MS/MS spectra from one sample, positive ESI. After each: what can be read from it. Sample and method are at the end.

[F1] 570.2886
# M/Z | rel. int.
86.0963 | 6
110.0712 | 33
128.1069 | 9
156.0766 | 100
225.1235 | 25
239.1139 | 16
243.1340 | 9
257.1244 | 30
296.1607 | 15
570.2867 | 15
Ion C24H40N7O9+, likely [M+H]+ of C24H39N7O9; structure open. Class: Polypeptides. Confidence 0.99. RT = 2.8 min.
Assigned peaks: 570.2867 C24H40N7O9+ precursor; 257.1244 C10H17N4O4+; 243.1340 C11H19N2O4+; 239.1139 C10H15N4O3+; 225.1235 C11H17N2O3+; 156.0766 C6H10N3O2+; 128.1069 C7H14NO+; 110.0712 C5H8N3+; 86.0963 C5H12N+

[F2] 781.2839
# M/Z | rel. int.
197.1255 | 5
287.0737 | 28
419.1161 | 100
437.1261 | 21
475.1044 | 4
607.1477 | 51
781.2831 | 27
No annotation. RT = 2.5 min

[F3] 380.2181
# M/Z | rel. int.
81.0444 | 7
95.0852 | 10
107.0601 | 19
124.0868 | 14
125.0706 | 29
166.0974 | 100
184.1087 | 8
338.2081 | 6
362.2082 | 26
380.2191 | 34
Ion C19H30N3O5+, likely [M+H]+ of C19H29N3O5; structure open. Confidence 0.87. RT = 2.8 min.
Assigned peaks: 380.2191 C19H30N3O5+ precursor; 362.2082 C19H28N3O4+ (loss of H2O); 184.1087 C8H14N3O2+; 166.0974 C8H12N3O+; 125.0706 C6H9N2O+; 124.0868 C6H10N3+; 107.0601 C6H7N2+; 95.0852 C7H11+; 81.0444 C4H5N2+

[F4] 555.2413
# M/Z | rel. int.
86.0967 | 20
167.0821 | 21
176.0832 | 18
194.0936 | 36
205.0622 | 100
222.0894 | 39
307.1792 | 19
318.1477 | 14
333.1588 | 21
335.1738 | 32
No annotation. RT = 2.5 min

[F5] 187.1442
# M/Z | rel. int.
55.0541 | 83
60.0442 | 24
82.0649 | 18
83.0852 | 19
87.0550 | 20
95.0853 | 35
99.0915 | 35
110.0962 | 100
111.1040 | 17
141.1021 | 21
Ion C9H19N2O2+, likely [M+H]+ of C9H18N2O2; structure open. Confidence 0.99. RT = 2.7 min.
Assigned peaks: 141.1021 C7H13N2O+ (loss of C2H6O); 110.0962 C7H12N+ (loss of C2H7NO2); 99.0915 C5H11N2+ (loss of C4H8O2); 95.0853 C7H11+ (loss of C2H8N2O2); 87.0550 C3H7N2O+; 83.0852 C6H11+; 82.0649 C5H8N+; 60.0442 C2H6NO+; 55.0541 C4H7+

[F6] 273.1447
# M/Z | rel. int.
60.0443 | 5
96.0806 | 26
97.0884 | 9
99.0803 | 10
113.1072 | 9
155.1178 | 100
Composition C12H21N2O5+; not identified further. Confidence 0.91. RT = 2.6 min.
Assigned peaks: 155.1178 C8H15N2O+; 113.1072 C6H13N2+; 99.0803 C6H11O+; 96.0806 C6H10N+; 60.0443 C2H6NO+

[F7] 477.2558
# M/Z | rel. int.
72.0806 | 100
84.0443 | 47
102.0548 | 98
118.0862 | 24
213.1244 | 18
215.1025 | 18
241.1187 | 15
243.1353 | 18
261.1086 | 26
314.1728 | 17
Ion C20H37N4O9+, likely [M+H]+ of C20H36N4O9; structure open. Confidence 0.91. RT = 2.7 min.
Assigned peaks: 261.1086 C10H17N2O6+; 241.1187 C11H17N2O4+; 215.1025 C9H15N2O4+; 118.0862 C5H12NO2+; 102.0548 C4H8NO2+; 84.0443 C4H6NO+; 72.0806 C4H10N+

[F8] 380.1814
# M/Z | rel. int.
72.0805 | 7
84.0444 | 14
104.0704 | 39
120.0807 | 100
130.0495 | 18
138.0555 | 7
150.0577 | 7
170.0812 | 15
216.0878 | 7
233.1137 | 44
Ion C18H26N3O6+, likely [M+H]+ of C18H25N3O6; structure open. Class: Carboxylic acids and derivatives. Confidence 0.93. RT = 2.7 min.
Structure candidates for C18H25N3O6 [M+H]+, most likely first: NC(Cc1ccccc1)C(=O)NC(CCC(=O)NCCCC(=O)O)C(=O)O (in silico) (11%); other (89%)
Assigned peaks: 233.1137 C9H17N2O5+; 170.0812 C8H12NO3+; 138.0555 C7H8NO2+; 130.0495 C5H8NO3+; 120.0807 C8H10N+; 104.0704 C4H10NO2+; 84.0444 C4H6NO+; 72.0805 C4H10N+

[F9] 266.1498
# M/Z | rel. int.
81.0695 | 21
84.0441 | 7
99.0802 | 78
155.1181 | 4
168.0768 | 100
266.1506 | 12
Ion C13H20N3O3+, likely [M+H]+ of C13H19N3O3; structure open. Confidence 0.73. RT = 2.5 min.
Assigned peaks: 266.1506 C13H20N3O3+ precursor; 168.0768 C7H10N3O2+ (loss of C6H10O); 155.1181 C8H15N2O+; 99.0802 C6H11O+; 84.0441 C4H6NO+; 81.0695 C6H9+

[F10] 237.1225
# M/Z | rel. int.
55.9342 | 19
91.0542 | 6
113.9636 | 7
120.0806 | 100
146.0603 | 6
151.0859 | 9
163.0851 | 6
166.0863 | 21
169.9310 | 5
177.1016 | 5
Ion C12H17N2O3+, likely [M+H]+ of C12H16N2O3; structure open. Class: Carboxylic acids and derivatives. Confidence 0.93. RT = 2.5 min.
Structure candidates for C12H16N2O3 [M+H]+, most likely first: 2-(ethylcarbamoylamino)-3-phenylpropanoic acid, CCNC(=O)NC(Cc1ccccc1)C(=O)O (14%); Ala-phe, CC(N)C(=O)NC(Cc1ccccc1)C(=O)O (11%); beta-Ala-Phe, NCCC(=O)NC(Cc1ccccc1)C(=O)O (5%); other (70%)
Assigned peaks: 177.1016 C10H13N2O+ (loss of C2H4O2); 166.0863 C9H12NO2+ (loss of C3H5NO); 151.0859 C8H11N2O+ (loss of C4H6O2); 146.0603 C9H8NO+ (loss of C3H9NO2); 120.0806 C8H10N+; 91.0542 C7H7+

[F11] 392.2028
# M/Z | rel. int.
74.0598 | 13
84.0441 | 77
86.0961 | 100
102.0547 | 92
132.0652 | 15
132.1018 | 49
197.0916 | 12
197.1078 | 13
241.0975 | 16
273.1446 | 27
Ion C16H30N3O8+, likely [M+H]+ of C16H29N3O8; structure open. Confidence 0.99. RT = 2.6 min.
Assigned peaks: 273.1446 C12H21N2O5+; 197.1078 C13H13N2+; 197.0916 C9H13N2O3+; 132.1018 C6H14NO2+; 132.0652 C5H10NO3+; 102.0547 C4H8NO2+; 86.0961 C5H12N+; 84.0441 C4H6NO+; 74.0598 C3H8NO+

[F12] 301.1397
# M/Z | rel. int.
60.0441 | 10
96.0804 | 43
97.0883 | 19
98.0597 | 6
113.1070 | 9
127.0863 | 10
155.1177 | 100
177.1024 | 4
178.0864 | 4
Best ion formula, uncertain: C13H21N2O6+. This ion alone may not settle the call. Confidence 0.79. RT = 2.6 min.
Assigned peaks: 178.0864 C10H12NO2+; 177.1024 C10H13N2O+; 155.1177 C8H15N2O+; 127.0863 C6H11N2O+; 113.1070 C6H13N2+; 98.0597 C5H8NO+; 96.0804 C6H10N+; 60.0441 C2H6NO+

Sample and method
Source: Amycolatopsis japonicum
MS platform: Orbitrap ID-X
Preparation in this study: Agar plate cultures sampled spatially; non-targeted LC-MS/MS on Orbitrap ID-X.
Sample: setting: agar plate
Title: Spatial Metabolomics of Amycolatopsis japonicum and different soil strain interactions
